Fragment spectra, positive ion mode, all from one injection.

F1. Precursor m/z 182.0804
> 77.0355 | 6
> 91.0532 | 100 C7H7+ loss of C2H5NO3
> 95.0479 | 28 C6H7O+ loss of C3H5NO2
> 95.0850 | 8
> 96.0517 | 6
> 97.9665 | 10
> 103.0538 | 6
> 107.0486 | 19 C7H7O+ loss of C2H5NO2
> 118.0629 | 6
> 119.0473 | 47 C8H7O+ loss of CH5NO2
> 120.0505 | 6
> 123.0426 | 31
> 123.0796 | 51
> 136.0737 | 51 C8H10NO+ loss of CH2O2
> 136.9518 | 5
> 137.0764 | 6
> 148.0396 | 20
> 167.0411 | 6
Interpretation: Level 3: C9H11NO3 | [M+H]+ | Tyrosine or isomer | NC(Cc1ccc(O)cc1)C(=O)O. Class: Organic acids and derivatives / Carboxylic acids and derivatives. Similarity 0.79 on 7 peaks. RT = 22 s

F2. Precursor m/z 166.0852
> 77.0373 | 9
> 91.0529 | 14 C7H7+ benzyl/tropylium
> 93.0679 | 8 C7H9+ loss of C2H3NO2
> 103.0526 | 96 C8H7+ loss of CH5NO2
> 104.0562 | 10
> 120.0794 | 100 C8H10N+ phenylalanine immonium
> 121.0824 | 13
Interpretation: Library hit: Phenylalanine; C9H11NO2; [M+H]+; NC(Cc1ccccc1)C(=O)O. Belongs to Organic acids and derivatives > Carboxylic acids and derivatives. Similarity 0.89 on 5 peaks. RT = 28 s

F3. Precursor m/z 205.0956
> 91.0536 | 9 C7H7+ loss of C4H6N2O2
> 115.0539 | 16 C9H7+ loss of C2H6N2O2
> 117.0589 | 12
> 118.0640 | 100 C8H8N+ loss of C3H5NO2
> 119.0665 | 10
> 130.0638 | 25 C9H8N+ indolylmethyl (quinolinium)
> 132.0799 | 35 C9H10N+ loss of C2H3NO2
> 142.0644 | 31 C10H8N+ loss of CH5NO2
> 143.0721 | 35 C10H9N+•
> 144.0794 | 45 C10H10N+ loss of CH3NO2
> 146.0592 | 69 C9H8NO+ loss of C2H5NO
> 147.0609 | 7
> 159.0892 | 13 C10H11N2+ tryptophan immonium
> 170.0585 | 15 C11H8NO+ loss of H2O + NH3
> 188.0707 | 8
Interpretation: Putatively Tryptophan (C11H12N2O2, [M+H]+): NC(Cc1c[nH]c2ccccc12)C(=O)O. (Organoheterocyclic compounds / Indoles and derivatives). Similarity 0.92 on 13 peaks. RT = 56 s

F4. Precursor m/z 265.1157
> 84.0435 | 51 C4H6NO+ loss of C9H11NO3
> 91.0530 | 51 C7H7+ benzyl/tropylium
> 92.0563 | 9
> 120.0813 | 4
> 121.1003 | 6
> 123.0785 | 6
> 129.0642 | 8 C5H9N2O2+ loss of C8H8O2
> 130.0485 | 100 C5H8NO3+ loss of C8H9NO
> 136.0732 | 16 C8H10NO+ loss of C5H7NO3
> 147.0755 | 8 C5H11N2O3+ loss of C8H6O
Interpretation: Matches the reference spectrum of Phenylacetylglutamine. Formula C13H16N2O4, ion [M+H]+, structure NC(=O)CCC(NC(=O)Cc1ccccc1)C(=O)O. Compound class: Organic acids and derivatives / Carboxylic acids and derivatives. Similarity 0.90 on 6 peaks. RT = 114 s

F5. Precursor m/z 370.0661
> 108.0434 | 55
> 109.0472 | 4
> 110.0590 | 51
> 121.0515 | 9
> 126.0538 | 66
> 136.0491 | 11
> 138.0535 | 100
> 139.0611 | 18 C7H9NO2+•
> 140.0141 | 6
> 170.0262 | 92
> 171.0289 | 6
> 172.0215 | 5
> 181.0395 | 21
> 201.0453 | 41
> 202.0503 | 6
> 322.0620 | 10
> 337.0846 | 15 C15H13F2N3O4+•
> 370.0658 | 42 precursor
Interpretation: Ion C15H14F2N3O4S+, likely [M+H]+ of C15H13F2N3O4S; structure open. Class: Benzimidazoles. Estimated probability 0.96. RT = 214 s.
Structure candidates for C15H13F2N3O4S [M+H]+, most likely first: COc1c(CS(=O)c2nc3ccc(OC(F)F)cc3[nH]2)[nH]ccc1=O, p=30% | COc1c(CSc2nc3cc(O)c(OC(F)F)cc3[nH]2)[nH]ccc1=O (in silico), p=3% | other, p=67%

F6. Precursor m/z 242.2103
> 69.0695 | 7 C5H9+ loss of C9H19NO2
> 83.0852 | 11 C6H11+ loss of C8H17NO2
> 91.0531 | 8 C7H7+ loss of C7H21NO2
> 93.0682 | 14 C7H9+ loss of C7H19NO2
> 95.0848 | 12 C7H11+ loss of C7H17NO2
> 105.0673 | 7
> 109.0639 | 10 C7H9O+ loss of C7H19NO
> 109.0998 | 12 C8H13+ loss of C6H15NO2
> 119.0823 | 7
> 121.0995 | 11 C9H13+ loss of C5H15NO2
> 123.0782 | 19
> 133.1009 | 7 C10H13+ loss of C4H15NO2
> 137.0935 | 10
> 139.0054 | 10
> 147.1146 | 7 C11H15+ loss of C3H13NO2
> 154.1190 | 7
> 224.1988 | 15 C14H26NO+ loss of H2O
> 242.2102 | 100 precursor
Interpretation: Ion formula C14H28NO2+; adduct and structure open. Estimated probability 0.98. RT = 234 s

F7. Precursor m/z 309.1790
> 83.0844 | 46 C6H11+
> 122.0582 | 6 C7H8NO+ loss of C9H17NO3
> 123.0774 | 9
> 124.0746 | 14 C7H10NO+ loss of C9H15NO3
> 126.0900 | 100 C7H12NO+ loss of C9H13NO3
> 127.0939 | 7
> 136.0746 | 76 C8H10NO+ loss of C8H15NO3
> 137.0771 | 7
> 138.0900 | 75 C8H12NO+ loss of C8H13NO3
> 139.0937 | 10
> 148.0753 | 8 C9H10NO+ loss of C7H15NO3
> 152.0690 | 12 C8H10NO2+ loss of C8H15NO2
> 164.0690 | 84 C9H10NO2+ loss of C7H15NO2
> 165.0716 | 11
> 166.0849 | 90 C9H12NO2+ loss of C7H13NO2
> 263.1740 | 8 C15H23N2O2+ loss of CH2O2
> 291.1695 | 32 C16H23N2O3+ loss of H2O
> 307.1524 | 9
Interpretation: Ion C16H25N2O4+; neutral C16H24N2O4, RDBE 6; structure open. RT = 237 s

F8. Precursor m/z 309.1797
> 83.0841 | 43 C6H11+
> 95.0844 | 5 C7H11+
> 123.0773 | 7
> 126.0901 | 79 C7H12NO+ loss of C9H13NO3
> 127.0937 | 11
> 138.0905 | 34 C8H12NO+ loss of C8H13NO3
> 139.0936 | 4
> 148.0736 | 5 C9H10NO+ loss of C7H15NO3
> 164.0678 | 7 C9H10NO2+ loss of C7H15NO2
> 166.0846 | 100 C9H12NO2+ loss of C7H13NO2
> 167.0875 | 8
> 204.1017 | 8
> 249.1094 | 6 C14H17O4+ loss of C2H8N2
> 249.1600 | 4
> 263.1732 | 12 C15H23N2O2+ loss of CH2O2
> 291.1689 | 27 C16H23N2O3+ loss of H2O
> 292.1707 | 4
> 307.1515 | 6
Interpretation: Formula C16H24N2O4 ([M+H]+), rings plus double bonds: 6. No structure assigned. RT = 247 s

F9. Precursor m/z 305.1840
> 81.0676 | 7
> 95.0860 | 7
> 108.0797 | 8 C7H10N+ loss of C10H15NO3
> 121.0898 | 6
> 124.0712 | 11
> 126.0899 | 12 C7H12NO+ loss of C10H13NO2
> 136.0753 | 5 C8H10NO+ loss of C9H15NO2
> 137.0955 | 5 C9H13O+ loss of C8H12N2O2
> 138.0906 | 20 C8H12NO+ loss of C9H13NO2
> 162.0918 | 7
> 166.0835 | 13 C9H12NO2+ loss of C8H13NO
> 168.1012 | 5 C9H14NO2+ loss of C8H11NO
> 171.0282 | 5
> 177.0093 | 6
> 180.1005 | 100 C10H14NO2+ loss of C7H11NO
> 181.1011 | 8
> 195.1516 | 6
> 249.1079 | 11
Interpretation: Ion formula C17H25N2O3+; adduct and structure open. Estimated probability 0.98. RT = 247 s

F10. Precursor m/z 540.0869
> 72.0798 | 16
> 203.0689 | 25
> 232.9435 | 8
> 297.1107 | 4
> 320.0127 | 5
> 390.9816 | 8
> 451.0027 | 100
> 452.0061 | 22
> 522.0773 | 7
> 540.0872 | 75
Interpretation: Not annotated. RT = 248 s

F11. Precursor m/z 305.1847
> 93.0695 | 8 C7H9+
> 95.0844 | 12 C7H11+
> 108.0795 | 9 C7H10N+ loss of C10H15NO3
> 120.0790 | 9 C8H10N+ loss of C9H15NO3
> 121.0861 | 8
> 122.0589 | 4 C7H8NO+ loss of C10H17NO2
> 123.0800 | 5
> 124.0751 | 16 C7H10NO+ loss of C10H15NO2
> 136.0737 | 4 C8H10NO+ loss of C9H15NO2
> 138.0908 | 32 C8H12NO+ loss of C9H13NO2
> 162.0898 | 16 C10H12NO+ loss of C7H13NO2
> 166.0853 | 25 C9H12NO2+ loss of C8H13NO
> 180.1001 | 100 C10H14NO2+ loss of C7H11NO
> 181.1047 | 11
> 245.1628 | 20 C15H21N2O+ loss of C2H4O2
> 249.1060 | 4
> 303.1302 | 4
Interpretation: Ion formula C17H25N2O3+; adduct and structure open. Estimated probability 0.98. RT = 249 s

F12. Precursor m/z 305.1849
> 95.0844 | 6 C7H11+
> 108.0795 | 9 C7H10N+ loss of C10H15NO3
> 120.0794 | 9 C8H10N+ loss of C9H15NO3
> 122.0955 | 4 C8H12N+ loss of C9H13NO3
> 124.0741 | 21 C7H10NO+ loss of C10H15NO2
> 138.0902 | 20 C8H12NO+ loss of C9H13NO2
> 162.0894 | 6 C10H12NO+ loss of C7H13NO2
> 166.0849 | 12 C9H12NO2+ loss of C8H13NO
> 180.1005 | 100 C10H14NO2+ loss of C7H11NO
> 181.1053 | 9
> 245.1630 | 16 C15H21N2O+ loss of C2H4O2
Interpretation: Ion formula C17H25N2O3+; adduct and structure open. Estimated probability 0.98. RT = 251 s

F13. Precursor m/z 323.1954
> 95.0844 | 12 C7H11+
> 108.0788 | 71 C7H10N+
> 120.0794 | 5 C8H10N+
> 124.0740 | 12 C7H10NO+ loss of C10H17NO3
> 138.0893 | 21 C8H12NO+ loss of C9H15NO3
> 150.0901 | 13 C9H12NO+ loss of C8H15NO3
> 156.0992 | 9 C8H14NO2+ loss of C9H13NO2
> 162.0918 | 5
> 166.0850 | 24 C9H12NO2+ loss of C8H15NO2
> 167.0886 | 5
> 168.1010 | 43 C9H14NO2+ loss of C8H13NO2
> 180.1004 | 100 C10H14NO2+ loss of C7H13NO2
> 181.0817 | 4
> 181.1048 | 10
> 198.1107 | 5 C10H16NO3+ loss of C7H11NO
> 232.1331 | 5
> 245.1638 | 18 C15H21N2O+ loss of C2H6O3
> 246.1661 | 6
Interpretation: Tentative composition C17H27N2O4+. Estimated probability 0.64. RT = 252 s

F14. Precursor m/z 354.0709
> 108.0426 | 50 C6H6NO+
> 110.0582 | 41 C6H8NO+
> 121.0516 | 8
> 126.0532 | 50 C6H8NO2+
> 127.0573 | 7
> 136.0463 | 8
> 138.0534 | 79
> 139.0598 | 6
> 140.0157 | 6
> 170.0255 | 100
> 171.0289 | 6
> 185.0506 | 52 C8H7F2N2O+ loss of C7H7NO2S
> 186.0533 | 4
> 231.0374 | 5
> 306.0677 | 11
> 321.0908 | 9
> 354.0709 | 30 precursor
Interpretation: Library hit: 4'-O-Demethyl pantoprazole sulfide; C15H13F2N3O3S; [M+H]+; COc1c(CSc2nc3ccc(OC(F)F)cc3[nH]2)[nH]ccc1=O. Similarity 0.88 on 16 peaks. RT = 261 s

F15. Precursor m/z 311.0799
> 92.0480 | 18 C6H6N+
> 108.0430 | 40 C6H6NO+
> 141.0522 | 5 C7H9O3+ loss of C5H6N4OS
> 154.0600 | 9 C6H8N3O2+ loss of C6H7NO2S
> 155.0670 | 7
> 156.0097 | 30 C6H6NO2S+ loss of C6H9N3O2
> 156.0754 | 100 C6H10N3O2+ loss of C6H5NO2S
> 157.0784 | 6
> 173.0569 | 8
> 218.0217 | 9 C6H8N3O4S+ loss of C6H7N
> 230.0788 | 4
> 245.1019 | 9 C12H13N4O2+ loss of H2O2S
> 311.0792 | 14 precursor
Interpretation: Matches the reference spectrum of Sulfadimethoxine. Formula C12H14N4O4S, ion [M+H]+, structure COc1cc(NS(=O)(=O)c2ccc(N)cc2)nc(OC)n1. Ambiguous: Sulfadoxine (COc1ncnc(NS(=O)(=O)c2ccc(N)cc2)c1OC) fits too. Compound class: Benzenoids / Benzene and substituted derivatives. RT = 263 s

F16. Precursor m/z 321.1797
> 83.0844 | 21 C6H11+
> 108.0792 | 78 C7H10N+
> 109.0842 | 7
> 122.0939 | 5 C8H12N+ loss of C9H13NO4
> 126.0902 | 31 C7H12NO+ loss of C10H13NO3
> 136.0737 | 68 C8H10NO+ loss of C9H15NO3
> 137.0778 | 7
> 150.0898 | 100 C9H12NO+ loss of C8H13NO3
> 151.0940 | 11
> 168.1005 | 72 C9H14NO2+ loss of C8H11NO2
> 178.0849 | 37 C10H12NO2+ loss of C7H13NO2
> 194.1150 | 12 C11H16NO2+ loss of C6H9NO2
> 196.0952 | 28 C10H14NO3+ loss of C7H11NO
> 233.1627 | 12 C14H21N2O+ loss of C3H4O3
> 275.1741 | 9 C16H23N2O2+ loss of CH2O2
> 290.0700 | 9
> 307.0756 | 26
> 308.0780 | 5
Interpretation: Ion formula C17H25N2O4+; adduct and structure open. Estimated probability 1.00. RT = 269 s

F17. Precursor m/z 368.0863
> 92.0477 | 68 C6H6N+
> 122.0585 | 58 C7H8NO+
> 123.0407 | 11
> 123.0753 | 8
> 137.0539 | 6
> 138.0536 | 13
> 140.0667 | 6
> 152.0686 | 73 C8H10NO2+
> 153.0732 | 13
> 179.0669 | 7
> 179.1065 | 7
> 181.0817 | 7
> 184.0417 | 100
> 185.0475 | 23
> 209.0777 | 14
> 221.1124 | 7
> 223.1412 | 7
> 320.0850 | 13
Interpretation: C16H15F2N3O3S, [M+H]+: Pantoprazole sulfide or an isomer (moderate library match). COc1ccnc(CSc2nc3cc(OC(F)F)ccc3[nH]2)c1OC. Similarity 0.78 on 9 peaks. RT = 274 s

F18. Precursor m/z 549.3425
> 86.0595 | 7 C4H8NO+
> 123.0397 | 5
> 137.0565 | 4
> 180.0997 | 4 C10H14NO2+
> 197.0786 | 4
> 246.9239 | 67
> 255.1188 | 5
> 299.1747 | 31 C23H23+
> 300.1815 | 47 C18H24N2O2+•
> 301.1897 | 71
> 302.1934 | 14
> 424.2589 | 85 C30H34NO+ loss of C2H11N3O3
> 425.2644 | 28
> 426.2742 | 57 C30H36NO+ loss of C2H9N3O3
> 427.2767 | 22
> 428.2834 | 5 C25H38N3O3+ loss of C7H7NO
> 547.3253 | 8
> 549.3419 | 100 precursor
Interpretation: Ion C32H45N4O4+, likely [M+H]+ of C32H44N4O4; structure open. Class: Tetrapyrroles and derivatives. Estimated probability 0.93. RT = 306 s

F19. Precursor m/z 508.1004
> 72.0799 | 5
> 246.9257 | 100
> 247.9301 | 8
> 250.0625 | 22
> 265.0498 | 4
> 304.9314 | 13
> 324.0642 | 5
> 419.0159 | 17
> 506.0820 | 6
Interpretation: Not annotated. RT = 317 s

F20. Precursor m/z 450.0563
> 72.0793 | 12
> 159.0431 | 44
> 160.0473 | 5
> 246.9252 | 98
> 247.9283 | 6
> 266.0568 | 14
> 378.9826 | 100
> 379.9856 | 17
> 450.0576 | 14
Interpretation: No confident match or formula. RT = 323 s

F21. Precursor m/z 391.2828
> 121.0987 | 14 C9H13+
> 133.0998 | 18 C10H13+
> 135.1152 | 14 C10H15+
> 145.0991 | 18 C11H13+
> 147.1148 | 30 C11H15+
> 149.1310 | 14 C11H17+
> 159.1156 | 33 C12H15+
> 161.1315 | 27 C12H17+
> 187.1453 | 17 C14H19+
> 199.1477 | 17
> 201.1641 | 14
> 213.1635 | 15
> 215.1784 | 100 C16H23+ loss of C8H16O4
> 309.2566 | 36 C23H33+ loss of CH6O4
> 327.2664 | 73 C23H35O+ loss of CH2O2 + H2O
> 328.2713 | 16
> 355.2626 | 47
> 373.2734 | 14
Interpretation: [M+H]+ of 12-Ketolithocholic acid (C24H38O4); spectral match. CC(CCC(=O)O)C1CCC2C3CCC4CC(O)CCC4(C)C3CC(=O)C12C. (Lipids and lipid-like molecules / Steroids and steroid derivatives). RT = 354 s

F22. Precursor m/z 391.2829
> 133.1000 | 9 C10H13+
> 145.0997 | 56 C11H13+
> 147.1151 | 15 C11H15+
> 149.1310 | 18 C11H17+
> 159.1152 | 12 C12H15+
> 161.1309 | 12 C12H17+
> 199.1468 | 22 C15H19+ loss of C9H20O4
> 201.1624 | 17 C15H21+ loss of C9H18O4
> 213.1625 | 16 C16H21+ loss of C8H18O4
> 215.1779 | 20 C16H23+ loss of C8H16O4
> 227.1783 | 11 C17H23+ loss of C7H16O4
> 245.1521 | 9 C16H21O2+ loss of C8H18O2
> 309.2565 | 100 C23H33+ loss of CH6O4
> 310.2596 | 21
> 319.2413 | 8
> 337.2515 | 22 C24H33O+ loss of 3 H2O
> 355.2619 | 50 C24H35O2+ loss of 2 H2O
> 356.2654 | 12
Interpretation: 12-Ketolithocholic acid, C24H38O4, [M+H]+, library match (level 2). SMILES CC(CCC(=O)O)C1CCC2C3CCC4CC(O)CCC4(C)C3CC(=O)C12C. Class: Lipids and lipid-like molecules / Steroids and steroid derivatives. RT = 368 s

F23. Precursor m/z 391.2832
> 107.0843 | 10 C8H11+
> 133.0996 | 11 C10H13+
> 145.0998 | 62 C11H13+
> 147.1153 | 17 C11H15+
> 149.1311 | 22 C11H17+
> 159.1159 | 16 C12H15+
> 161.1313 | 13 C12H17+
> 185.1315 | 10 C14H17+
> 199.1470 | 24 C15H19+ loss of C9H20O4
> 201.1628 | 19 C15H21+ loss of C9H18O4
> 213.1627 | 18 C16H21+ loss of C8H18O4
> 215.1781 | 20 C16H23+ loss of C8H16O4
> 227.1791 | 13
> 309.2567 | 100 C23H33+ loss of CH6O4
> 310.2597 | 21
> 337.2516 | 22 C24H33O+ loss of 3 H2O
> 355.2621 | 47 C24H35O2+ loss of 2 H2O
> 356.2658 | 10
Interpretation: [M+H]+, C24H38O4, CC(CCC(=O)O)C1CCC2C3CCC4CC(O)CCC4(C)C3CC(=O)C12C, 12-Ketolithocholic acid [level 2]. Belongs to Lipids and lipid-like molecules > Steroids and steroid derivatives. RT = 370 s

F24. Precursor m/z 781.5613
> 123.0410 | 6
> 137.0558 | 8
> 209.0771 | 5
> 215.1774 | 5 C16H23+
> 309.2562 | 60 C23H33+
> 310.2600 | 11
> 325.2507 | 10 C23H33O+
> 327.2654 | 8 C23H35O+
> 337.2528 | 22 C17H37O6+
> 355.2617 | 77 C24H35O2+
> 356.2654 | 19
> 357.2786 | 16
> 371.2569 | 25 C24H35O3+
> 372.2618 | 6
> 373.2727 | 100 C24H37O3+
> 374.2761 | 23
> 391.2815 | 40 C24H39O4+
> 392.2904 | 11 C24H40O4+•
Interpretation: Ion formula C48H77O8+; adduct and structure open. Class: Steroids and steroid derivatives. Estimated probability 1.00. RT = 372 s

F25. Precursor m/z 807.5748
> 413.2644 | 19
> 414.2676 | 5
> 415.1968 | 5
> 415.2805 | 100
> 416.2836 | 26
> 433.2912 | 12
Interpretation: Ion formula C48H80NaO8+; adduct and structure open. Class: Steroids and steroid derivatives. Estimated probability 1.00. RT = 393 s

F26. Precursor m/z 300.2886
> 97.0633 | 2 C6H9O+
> 102.0539 | 2 C4H8NO2+ loss of C14H30
> 104.0693 | 33 C4H10NO2+ loss of C14H28
> 107.0823 | 2
> 109.0618 | 2
> 123.0784 | 4
> 137.0943 | 2 C9H13O+ loss of C9H25NO
> 159.1158 | 3
> 300.2883 | 100 precursor
Interpretation: Ion formula C18H38NO2+; adduct and structure open. Estimated probability 0.97. RT = 399 s

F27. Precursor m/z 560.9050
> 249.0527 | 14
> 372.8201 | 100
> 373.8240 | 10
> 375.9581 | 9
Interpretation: Not annotated. RT = 414 s

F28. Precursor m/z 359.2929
> 81.0689 | 19 C6H9+
> 93.0687 | 22 C7H9+
> 95.0840 | 45 C7H11+
> 107.0842 | 47 C8H11+
> 109.0994 | 49 C8H13+
> 119.0831 | 17 C9H11+
> 121.0995 | 59 C9H13+
> 133.0998 | 19 C10H13+
> 135.1152 | 100 C10H15+
> 147.1157 | 24 C11H15+
> 149.1310 | 77 C11H17+
> 161.1317 | 26 C12H17+ loss of C12H22O2
> 163.1465 | 45 C12H19+ loss of C12H20O2
> 177.1265 | 18 C12H17O+ loss of C12H22O
> 189.1621 | 20 C14H21+ loss of C10H18O2
> 195.1368 | 19 C12H19O2+ loss of C12H20
> 249.1832 | 17 C16H25O2+ loss of C8H14
> 359.2920 | 39 precursor
Interpretation: Level 2: Lithocholic acid | C24H40O3 | [M+H-H2O]+ | CC(CCC(=O)O)C1CCC2C3CCC4CC(O)CCC4(C)C3CCC12C. Compound class: Lipids and lipid-like molecules / Steroids and steroid derivatives. RT = 436 s

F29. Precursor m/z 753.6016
> 135.1152 | 8 C10H15+
> 149.1309 | 11 C11H17+
> 163.1464 | 9 C12H19+
> 177.1620 | 8 C13H21+
> 181.1211 | 5 C11H17O2+
> 195.1363 | 11 C12H19O2+
> 209.1515 | 6 C13H21O2+
> 245.2254 | 4 C18H29+
> 249.1832 | 8 C16H25O2+
> 263.1990 | 8 C17H27O2+
> 323.2719 | 12 C24H35+
> 341.2827 | 17 C24H37O+
> 342.2857 | 5
> 359.2931 | 100 C24H39O2+
> 360.2965 | 27
> 361.2999 | 4
Interpretation: Ion formula C48H81O6+; adduct and structure open. Class: Steroids and steroid derivatives. Estimated probability 1.00. RT = 443 s

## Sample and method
Source given for the study: Homo sapiens
Mass spectrometer: maXis
Preparation in this study: Ethanol extraction of food, fecal and plasma samples; C18 reversed-phase UHPLC, positive polarity, Bruker maXis Impact qTOF LC-MS/MS.
Method: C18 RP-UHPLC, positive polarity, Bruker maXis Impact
Extract: ethanol
Title: CIAO C18-LC-MS/MS Positive Polarity
Repository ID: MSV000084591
